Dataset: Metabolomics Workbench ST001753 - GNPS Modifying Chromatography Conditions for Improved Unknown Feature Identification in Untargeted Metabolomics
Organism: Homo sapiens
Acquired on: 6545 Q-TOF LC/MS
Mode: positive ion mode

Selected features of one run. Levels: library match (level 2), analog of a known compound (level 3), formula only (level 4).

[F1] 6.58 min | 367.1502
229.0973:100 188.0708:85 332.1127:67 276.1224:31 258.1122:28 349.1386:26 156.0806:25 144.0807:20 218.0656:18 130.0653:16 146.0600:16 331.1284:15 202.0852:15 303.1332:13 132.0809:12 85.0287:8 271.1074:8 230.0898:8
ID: Formula C17H22N2O7, ion [M+H]+. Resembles 1-beta-D-Glucopyranosyl-L-tryptophan (NC(Cc1cn(C2OC(CO)C(O)C(O)C2O)c2ccccc12)C(=O)O) but not peak for peak; possibly an isomer.
Peak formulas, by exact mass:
85.0287 = C4H5O2+
130.0653 = C9H8N+
132.0809 = C9H10N+
144.0807 = C10H10N+
146.0600 = C9H8NO+
156.0806 = C11H10N+
188.0708 = C11H10NO2+
202.0852 = C12H12NO2+
218.0656 = C8H12NO6+
229.0973 = C13H13N2O2+
258.1122 = C15H16NO3+
276.1224 = C15H18NO4+ (loss of C2H5NO3)
303.1332 = C16H19N2O4+ (loss of CH2O2 + H2O)
332.1127 = C17H18NO6+ (loss of H2O + NH3)

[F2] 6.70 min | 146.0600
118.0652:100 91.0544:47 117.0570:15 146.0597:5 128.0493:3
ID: The ion is C9H8NO+. Possibly formed in the source. Estimated probability 1.00.
Peak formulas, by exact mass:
91.0544 = C7H7+ (loss of C2HNO)
117.0570 = C8H7N+•
118.0652 = C8H8N+ (loss of CO)
146.0597 = C9H8NO+ (precursor)

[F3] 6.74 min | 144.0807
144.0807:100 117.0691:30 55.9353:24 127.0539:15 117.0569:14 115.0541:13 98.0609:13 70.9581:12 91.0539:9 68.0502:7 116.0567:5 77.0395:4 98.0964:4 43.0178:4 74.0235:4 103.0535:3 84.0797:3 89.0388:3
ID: The ion is C10H10N+. Estimated probability 1.00.
Peak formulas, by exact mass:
68.0502 = C4H6N+ (loss of C6H4)
89.0388 = C7H5+ (loss of C3H5N)
91.0539 = C7H7+ (loss of C3H3N)
103.0535 = C8H7+ (loss of C2H3N)
115.0541 = C9H7+ (loss of CH3N)
117.0569 = C8H7N+•
117.0691 = C9H9+ (loss of HCN)
127.0539 = C10H7+ (loss of NH3)
144.0807 = C10H10N+ (precursor)

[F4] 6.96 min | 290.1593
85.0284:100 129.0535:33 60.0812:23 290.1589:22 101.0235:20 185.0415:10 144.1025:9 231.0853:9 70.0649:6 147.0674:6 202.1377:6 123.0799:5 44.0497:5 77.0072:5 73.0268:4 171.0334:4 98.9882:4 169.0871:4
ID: CAR 6:1;O2, C13H23NO6, [M+H]+; acylcarnitine by its class-specific fragments. Only the carbons, unsaturation and extra oxygens of the chain are known.
Peak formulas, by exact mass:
44.0497 = C2H6N+
60.0812 = C3H10N+
70.0649 = C4H8N+
85.0284 = C4H5O2+
101.0235 = C4H5O3+
123.0799 = C8H11O+
129.0535 = C6H9O3+
144.1025 = C7H14NO2+
231.0853 = C10H15O6+ (loss of C3H9N)
290.1589 = C13H24NO6+ (precursor)

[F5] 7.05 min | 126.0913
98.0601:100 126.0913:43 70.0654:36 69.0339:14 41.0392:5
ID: The ion is C7H12NO+. Estimated probability 1.00.
Structure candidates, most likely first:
1-(3-hydroxypropyl)pyrrolidin-2-one, O=C1CCCN1CCCO as [M+H-H2O]+ (29%)
1-prop-2-enylpyrrolidin-2-one, C=CCN1CCCC1=O as [M+H]+ (3%)
something else (68%)
Peak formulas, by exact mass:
41.0392 = C3H5+ (loss of C4H7NO)
69.0339 = C4H5O+ (loss of C3H7N)
70.0654 = C4H8N+ (loss of C3H4O)
98.0601 = C5H8NO+ (loss of C2H4)
126.0913 = C7H12NO+ (precursor)

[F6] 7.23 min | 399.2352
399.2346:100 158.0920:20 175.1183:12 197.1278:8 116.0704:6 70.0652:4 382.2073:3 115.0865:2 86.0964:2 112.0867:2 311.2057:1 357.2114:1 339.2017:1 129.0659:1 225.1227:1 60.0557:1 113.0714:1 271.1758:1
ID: Likely formula C17H30N6O5 ([M+H]+, ion C17H31N6O5+). Likely class: Polypeptides. Estimated probability 0.99.
Structure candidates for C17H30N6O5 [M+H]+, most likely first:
CC(C)CC(NC(=O)C1CCC(=O)N1)C(=O)NC(CCCN=C(N)N)C(=O)O (45%)
Pyroglutamylisoleucylarginine, CCC(C)C(NC(=O)C1CCC(=O)N1)C(=O)NC(CCCN=C(N)N)C(=O)O (12%)
something else (43%)
Peak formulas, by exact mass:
70.0652 = C4H8N+
86.0964 = C5H12N+
112.0867 = C5H10N3+
113.0714 = C5H9N2O+
115.0865 = C5H11N2O+
116.0704 = C5H10NO2+
129.0659 = C5H9N2O2+
158.0920 = C6H12N3O2+
175.1183 = C6H15N4O2+
197.1278 = C10H17N2O2+
225.1227 = C11H17N2O3+
271.1758 = C12H23N4O3+
311.2057 = C15H27N4O3+ (loss of C2H4N2O2)
339.2017 = C16H27N4O4+ (loss of CH4N2O)
357.2114 = C16H29N4O5+ (loss of CH2N2)
382.2073 = C17H28N5O5+ (loss of NH3)
399.2346 = C17H31N6O5+ (precursor)

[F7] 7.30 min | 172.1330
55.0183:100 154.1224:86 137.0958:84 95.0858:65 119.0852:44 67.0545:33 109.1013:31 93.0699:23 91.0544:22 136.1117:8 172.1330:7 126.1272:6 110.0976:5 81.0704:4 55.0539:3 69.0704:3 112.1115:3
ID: C9H17NO2, seen as [M+H]+. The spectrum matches gabapentin, NCC1(CC(=O)O)CCCCC1 (MSI level 2). Isomers are not excluded. Belongs to Organic acids and derivatives > Carboxylic acids and derivatives.
Peak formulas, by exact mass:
55.0183 = C3H3O+
55.0539 = C4H7+
67.0545 = C5H7+
69.0704 = C5H9+
81.0704 = C6H9+ (loss of C3H9NO2)
91.0544 = C7H7+ (loss of C2H11NO2)
93.0699 = C7H9+ (loss of C2H9NO2)
95.0858 = C7H11+ (loss of C2H7NO2)
109.1013 = C8H13+ (loss of CH5NO2)
112.1115 = C7H14N+ (piece *C1(CN)CCCCC1)
119.0852 = C9H11+ (loss of 2 H2O + NH3)
126.1272 = C8H16N+ (loss of CH2O2)
136.1117 = C9H14N+ (loss of 2 H2O)
137.0958 = C9H13O+ (loss of H2O + NH3)
154.1224 = C9H16NO+ (loss of H2O)
172.1330 = C9H18NO2+ (precursor)

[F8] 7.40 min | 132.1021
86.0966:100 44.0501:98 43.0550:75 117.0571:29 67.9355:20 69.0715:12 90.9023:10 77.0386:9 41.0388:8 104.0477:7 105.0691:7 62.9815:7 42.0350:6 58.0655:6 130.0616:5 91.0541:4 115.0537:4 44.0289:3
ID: Likely formula C6H13NO2 ([M+H]+, ion C6H14NO2+). Likely class: Carboxylic acids and derivatives. Estimated probability 0.99.
Structure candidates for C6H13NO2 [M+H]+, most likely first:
Leucine, CC(C)CC(N)C(=O)O (46%)
something else (54%)
Peak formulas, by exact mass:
41.0388 = C3H5+ (loss of C3H9NO2)
43.0550 = C3H7+ (loss of C3H7NO2)
44.0501 = C2H6N+ (loss of C4H8O2)
58.0655 = C3H8N+ (loss of C3H6O2)
86.0966 = C5H12N+ (loss of CH2O2)

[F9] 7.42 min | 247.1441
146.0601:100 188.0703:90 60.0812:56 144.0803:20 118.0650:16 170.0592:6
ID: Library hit: Hypaphorine; C14H18N2O2; [M+H]+; C[N+](C)(C)C(Cc1c[nH]c2ccccc12)C(=O)[O-]. Stereochemistry is not determined. (Carboxylic acids and derivatives).
Peak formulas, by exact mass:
60.0812 = C3H10N+ protonated trimethylamine
118.0650 = C8H8N+ (piece *c1c[nH]c2ccccc12)
144.0803 = C10H10N+
146.0601 = C9H8NO+
170.0592 = C11H8NO+ (loss of C3H11NO)
188.0703 = C11H10NO2+ (loss of C3H9N)

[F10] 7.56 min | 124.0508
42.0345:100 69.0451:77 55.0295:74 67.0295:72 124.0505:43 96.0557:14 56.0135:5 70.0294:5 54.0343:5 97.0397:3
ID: Likely formula C5H5N3O ([M+H]+, ion C5H6N3O+). Estimated probability 0.99.
Peak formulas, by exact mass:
42.0345 = C2H4N+ (loss of C3H2N2O)
54.0343 = C3H4N+ (loss of C2H2N2O)
55.0295 = C2H3N2+ (loss of C3H3NO)
56.0135 = C2H2NO+ (loss of C3H4N2)
67.0295 = C3H3N2+ (loss of C2H3NO)
69.0451 = C3H5N2+ (loss of C2HNO)
70.0294 = C3H4NO+ (loss of C2H2N2)
96.0557 = C4H6N3+ (loss of CO)
124.0505 = C5H6N3O+ (precursor)

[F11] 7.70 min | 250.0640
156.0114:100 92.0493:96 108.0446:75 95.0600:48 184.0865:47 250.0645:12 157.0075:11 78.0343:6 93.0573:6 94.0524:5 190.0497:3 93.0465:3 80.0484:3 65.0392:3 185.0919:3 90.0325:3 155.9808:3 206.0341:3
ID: C11H11N3O2S, seen as [M+H]+. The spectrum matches Sulfapyridine, Nc1ccc(S(=O)(=O)Nc2ccccn2)cc1 (MSI level 2).
Peak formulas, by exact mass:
65.0392 = C5H5+
92.0493 = C6H6N+ (piece *c1ccc(N)cc1)
95.0600 = C5H7N2+ (piece *Nc1ccccn1)
108.0446 = C6H6NO+
156.0114 = C6H6NO2S+ (piece *S(=O)(=O)c1ccc(N)cc1)
184.0865 = C11H10N3+ (loss of H2O2S)
250.0645 = C11H12N3O2S+ (precursor)

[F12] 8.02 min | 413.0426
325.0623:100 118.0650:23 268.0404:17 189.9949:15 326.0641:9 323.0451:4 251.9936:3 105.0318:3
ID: Not annotated.

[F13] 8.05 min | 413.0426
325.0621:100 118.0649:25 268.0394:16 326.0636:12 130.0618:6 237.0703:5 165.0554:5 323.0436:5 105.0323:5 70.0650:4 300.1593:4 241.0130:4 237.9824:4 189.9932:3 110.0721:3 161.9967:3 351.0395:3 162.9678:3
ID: No confident match or formula.

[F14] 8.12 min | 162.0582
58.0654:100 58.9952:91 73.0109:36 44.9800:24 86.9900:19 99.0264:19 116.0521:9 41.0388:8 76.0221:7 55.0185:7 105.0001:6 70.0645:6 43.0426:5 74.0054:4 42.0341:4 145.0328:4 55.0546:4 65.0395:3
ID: Likely formula C6H11NO2S ([M+H]+, ion C6H12NO2S+). Likely class: Carboxylic acids and derivatives. Estimated probability 0.97.
Structure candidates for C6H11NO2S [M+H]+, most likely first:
CC1(C)NC(C(=O)O)CS1 (29%)
2-ethyl-1,3-thiazolidine-4-carboxylic acid, CCC1NC(C(=O)O)CS1 (24%)
6-methylthiomorpholine-3-carboxylic acid, CC1CNC(C(=O)O)CS1 (4%)
something else (43%)
Peak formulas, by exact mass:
41.0388 = C3H5+
44.9800 = CHS+
55.0185 = C3H3O+
58.0654 = C3H8N+
58.9952 = C2H3S+
70.0645 = C4H8N+ (loss of C2H4O2S)
73.0109 = C3H5S+ (loss of C3H7NO2)
76.0221 = C2H6NS+ (loss of C4H6O2)
86.9900 = C3H3OS+ (loss of C3H9NO)
99.0264 = C5H7S+ (loss of CH5NO2)
105.0001 = C3H5O2S+ (loss of C3H7N)
116.0521 = C5H10NS+ (loss of CH2O2)

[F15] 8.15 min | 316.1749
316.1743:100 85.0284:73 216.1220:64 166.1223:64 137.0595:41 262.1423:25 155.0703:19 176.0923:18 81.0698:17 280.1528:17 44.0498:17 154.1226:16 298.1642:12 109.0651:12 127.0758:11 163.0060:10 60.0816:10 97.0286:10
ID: [M+H]+ of CAR 8:2;O2, C15H25NO6 (rule-based lipid annotation). The places of the oxygens and of any double bond are not determined.
Peak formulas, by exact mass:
44.0498 = C2H6N+
60.0816 = C3H10N+
81.0698 = C6H9+
85.0284 = C4H5O2+
97.0286 = C5H5O2+
109.0651 = C7H9O+
127.0758 = C7H11O2+
137.0595 = C8H9O2+
154.1226 = C9H16NO+
155.0703 = C8H11O3+
166.1223 = C10H16NO+
216.1220 = C10H18NO4+
262.1423 = C15H20NO3+ (loss of 3 H2O)
280.1528 = C15H22NO4+ (loss of 2 H2O)
298.1642 = C15H24NO5+ (loss of H2O)
316.1743 = C15H26NO6+ (precursor)

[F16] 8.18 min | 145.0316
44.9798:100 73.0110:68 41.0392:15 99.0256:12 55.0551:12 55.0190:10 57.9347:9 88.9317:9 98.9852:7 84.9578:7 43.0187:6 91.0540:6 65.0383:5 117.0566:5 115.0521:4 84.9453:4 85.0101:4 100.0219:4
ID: The ion is C6H9O2S+. Estimated probability 0.91.
Structure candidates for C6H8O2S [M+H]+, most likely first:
prop-2-enylsulfanyl prop-2-enoate, C=CCSOC(=O)C=C (7%)
3-prop-2-enylsulfanylprop-2-enoic acid, C=CCSC=CC(=O)O (5%)
O=C1CCC(C2CS2)O1 (in silico) (4%)
something else (84%)
Peak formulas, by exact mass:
41.0392 = C3H5+
43.0187 = C2H3O+
44.9798 = CHS+
65.0383 = C5H5+ (loss of CH4O2S)
73.0110 = C3H5S+ (loss of C3H4O2)
99.0256 = C5H7S+ (loss of CH2O2)

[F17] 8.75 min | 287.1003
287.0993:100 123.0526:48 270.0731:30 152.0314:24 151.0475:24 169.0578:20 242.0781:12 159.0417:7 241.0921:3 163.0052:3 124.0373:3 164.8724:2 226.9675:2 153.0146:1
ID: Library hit: Phenylacetylglutamine; C13H16N2O4; [M+Na]+; NC(=O)CCC(NC(=O)Cc1ccccc1)C(=O)O.
Peak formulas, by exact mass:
123.0526 = C4H8N2NaO+
151.0475 = C5H8N2NaO2+
152.0314 = C5H7NNaO3+
169.0578 = C5H10N2NaO3+
270.0731 = C13H13NNaO4+ (loss of NH3)
287.0993 = C13H16N2NaO4+ (precursor)

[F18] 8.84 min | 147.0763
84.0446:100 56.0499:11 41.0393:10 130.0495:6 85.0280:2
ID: [M+H]+ of Glutamine (C5H10N2O3); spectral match. NC(=O)CCC(N)C(=O)O.
Peak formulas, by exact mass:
41.0393 = C3H5+
56.0499 = C3H6N+ (loss of C2H5NO3)
84.0446 = C4H6NO+ (loss of CH5NO2)
85.0280 = C4H5O2+ (loss of CH6N2O)
130.0495 = C5H8NO3+ (loss of NH3)

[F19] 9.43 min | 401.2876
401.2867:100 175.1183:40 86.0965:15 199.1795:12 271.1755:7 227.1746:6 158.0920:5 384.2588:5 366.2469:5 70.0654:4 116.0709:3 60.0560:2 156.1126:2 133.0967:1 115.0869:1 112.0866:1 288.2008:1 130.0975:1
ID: [M+H]+ of C18H36N6O4: isoleucylleucylarginine, CCC(C)C(N)C(=O)NC(CC(C)C)C(=O)NC(CCCN=C(N)N)C(=O)O, or an isomer much like it. Estimated probability 0.96.
Structure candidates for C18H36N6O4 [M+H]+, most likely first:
leucylleucylarginine, CC(C)CC(N)C(=O)NC(CC(C)C)C(=O)NC(CCCN=C(N)N)C(=O)O (30%)
isoleucylleucylarginine, CCC(C)C(N)C(=O)NC(CC(C)C)C(=O)NC(CCCN=C(N)N)C(=O)O (4%)
leucylisoleucylarginine, CCC(C)C(NC(=O)C(N)CC(C)C)C(=O)NC(CCCN=C(N)N)C(=O)O (3%)
something else (63%)
Peak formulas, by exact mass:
70.0654 = C4H8N+
86.0965 = C5H12N+
116.0709 = C5H10NO2+
156.1126 = C7H14N3O+
158.0920 = C6H12N3O2+
175.1183 = C6H15N4O2+
199.1795 = C11H23N2O+
227.1746 = C12H23N2O2+
271.1755 = C12H23N4O3+
384.2588 = C18H34N5O4+ (loss of NH3)
401.2867 = C18H37N6O4+ (precursor)

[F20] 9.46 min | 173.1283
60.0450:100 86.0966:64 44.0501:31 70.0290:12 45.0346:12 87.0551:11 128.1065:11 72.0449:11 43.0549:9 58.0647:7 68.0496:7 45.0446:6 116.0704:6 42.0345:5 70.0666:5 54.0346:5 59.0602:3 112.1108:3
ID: The ion is C8H17N2O2+. Estimated probability 0.95.
Peak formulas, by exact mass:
42.0345 = C2H4N+
43.0549 = C3H7+
44.0501 = C2H6N+
54.0346 = C3H4N+
58.0647 = C3H8N+
60.0450 = C2H6NO+
68.0496 = C4H6N+
70.0290 = C3H4NO+
72.0449 = C3H6NO+
86.0966 = C5H12N+ (loss of C3H5NO2)
87.0551 = C3H7N2O+ (loss of C5H10O)
116.0704 = C5H10NO2+ (loss of C3H7N)
128.1065 = C7H14NO+ (loss of CH3NO)

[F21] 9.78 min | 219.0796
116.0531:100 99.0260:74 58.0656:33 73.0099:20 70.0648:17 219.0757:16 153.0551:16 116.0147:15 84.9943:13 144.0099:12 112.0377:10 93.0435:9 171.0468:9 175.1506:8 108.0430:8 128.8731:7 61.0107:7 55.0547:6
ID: Likely formula C8H14N2O3S ([M+H]+, ion C8H15N2O3S+). Likely class: Carboxylic acids and derivatives. Estimated probability 0.93.
Structure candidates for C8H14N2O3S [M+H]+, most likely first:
CC1(C)NC(C(=O)NCC(=O)O)CS1 (in silico) (11%)
CCC1NC(C(=O)NCC(=O)O)CS1 (in silico) (6%)
C=CCSCC(N)C(=O)NCC(=O)O (in silico) (3%)
something else (80%)
Peak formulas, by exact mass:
55.0547 = C4H7+
58.0656 = C3H8N+
61.0107 = C2H5S+
70.0648 = C4H8N+
73.0099 = C3H5S+
93.0435 = C5H5N2+
99.0260 = C5H7S+
116.0531 = C5H10NS+
153.0551 = C8H9O3+ (loss of H6N2S)

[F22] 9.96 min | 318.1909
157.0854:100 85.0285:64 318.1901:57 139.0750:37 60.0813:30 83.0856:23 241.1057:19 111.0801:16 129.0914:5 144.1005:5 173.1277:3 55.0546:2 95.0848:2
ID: [M+H]+ of CAR 8:1;O2, C15H27NO6 (rule-based lipid annotation). Only the carbons, unsaturation and extra oxygens of the chain are known.
Peak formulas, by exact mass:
60.0813 = C3H10N+
83.0856 = C6H11+
85.0285 = C4H5O2+
111.0801 = C7H11O+
129.0914 = C7H13O2+
139.0750 = C8H11O2+
157.0854 = C8H13O3+
241.1057 = C12H17O5+ (loss of C3H11NO)
318.1901 = C15H28NO6+ (precursor)

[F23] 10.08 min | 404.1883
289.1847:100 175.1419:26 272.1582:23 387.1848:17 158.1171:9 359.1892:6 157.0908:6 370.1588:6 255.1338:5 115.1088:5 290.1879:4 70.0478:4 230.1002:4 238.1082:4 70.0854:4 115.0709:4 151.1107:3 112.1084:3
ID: No confident match or formula.

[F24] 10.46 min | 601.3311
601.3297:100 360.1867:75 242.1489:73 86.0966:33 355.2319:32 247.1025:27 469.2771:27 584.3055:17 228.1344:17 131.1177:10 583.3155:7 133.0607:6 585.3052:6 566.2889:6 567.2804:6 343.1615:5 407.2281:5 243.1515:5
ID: Likely formula C25H44N8O9 ([M+H]+, ion C25H45N8O9+). Likely class: Polypeptides. Estimated probability 0.99.
Peak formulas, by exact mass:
86.0966 = C5H12N+
131.1177 = C6H15N2O+
133.0607 = C4H9N2O3+
228.1344 = C10H18N3O3+
242.1489 = C11H20N3O3+
247.1025 = C8H15N4O5+
343.1615 = C14H23N4O6+
360.1867 = C14H26N5O6+
601.3297 = C25H45N8O9+ (precursor)

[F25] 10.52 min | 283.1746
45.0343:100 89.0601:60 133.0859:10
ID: [M+H]+ of C12H26O7: Hexaethylene glycol, OCCOCCOCCOCCOCCOCCO. Estimated probability 0.96.
Structure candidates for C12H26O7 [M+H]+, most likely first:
Hexaethylene glycol, OCCOCCOCCOCCOCCOCCO (96%)
something else (4%)
Peak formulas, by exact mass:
45.0343 = C2H5O+
89.0601 = C4H9O2+ (piece *CCOCCO)
133.0859 = C6H13O3+ (piece *CCOCCOCCO)

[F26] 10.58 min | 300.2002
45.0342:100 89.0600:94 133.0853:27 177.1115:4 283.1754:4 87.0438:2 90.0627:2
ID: [M+NH4]+ of C12H26O7: Hexaethylene glycol, OCCOCCOCCOCCOCCOCCO. Estimated probability 0.91.
Structure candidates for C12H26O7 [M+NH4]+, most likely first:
Hexaethylene glycol, OCCOCCOCCOCCOCCOCCO (91%)
something else (9%)
Peak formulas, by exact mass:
45.0342 = C2H5O+
89.0600 = C4H9O2+ (piece *CCOCCO)
133.0853 = C6H13O3+ (piece *CCOCCOCCO)

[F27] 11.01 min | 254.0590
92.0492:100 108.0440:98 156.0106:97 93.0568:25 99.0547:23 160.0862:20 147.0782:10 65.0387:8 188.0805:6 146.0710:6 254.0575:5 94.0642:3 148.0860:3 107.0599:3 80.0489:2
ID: Likely formula C10H11N3O3S ([M+H]+, ion C10H12N3O3S+). Likely class: Benzene and substituted derivatives. Estimated probability 0.99.
Peak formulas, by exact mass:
65.0387 = C5H5+
92.0492 = C6H6N+
93.0568 = C6H7N+•
99.0547 = C4H7N2O+
108.0440 = C6H6NO+
146.0710 = C8H8N3+
156.0106 = C6H6NO2S+ (loss of C4H6N2O)
160.0862 = C9H10N3+ (loss of CH2O3S)
188.0805 = C10H10N3O+ (loss of H2O2S)
254.0575 = C10H12N3O3S+ (precursor)

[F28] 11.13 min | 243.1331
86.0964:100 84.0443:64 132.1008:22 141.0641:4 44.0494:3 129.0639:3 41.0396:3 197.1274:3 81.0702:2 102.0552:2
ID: The ion is C11H19N2O4+. Estimated probability 1.00.
Peak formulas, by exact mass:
84.0443 = C4H6NO+
86.0964 = C5H12N+
132.1008 = C6H14NO2+

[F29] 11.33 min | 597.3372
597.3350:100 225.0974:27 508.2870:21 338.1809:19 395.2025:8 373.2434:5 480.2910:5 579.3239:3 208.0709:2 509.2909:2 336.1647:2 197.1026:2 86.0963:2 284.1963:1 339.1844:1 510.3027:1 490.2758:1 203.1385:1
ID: Likely formula C26H44N8O8 ([M+H]+, ion C26H45N8O8+). Estimated probability 0.91.
Peak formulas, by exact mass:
86.0963 = C5H12N+
197.1026 = C8H13N4O2+
203.1385 = C9H19N2O3+
208.0709 = C9H10N3O3+
284.1963 = C14H26N3O3+
395.2025 = C17H27N6O5+
480.2910 = C22H38N7O5+
490.2758 = C23H36N7O5+
508.2870 = C23H38N7O6+ (loss of C3H7NO2)
510.3027 = C23H40N7O6+ (loss of C3H5NO2)
579.3239 = C26H43N8O7+ (loss of H2O)
597.3350 = C26H45N8O8+ (precursor)
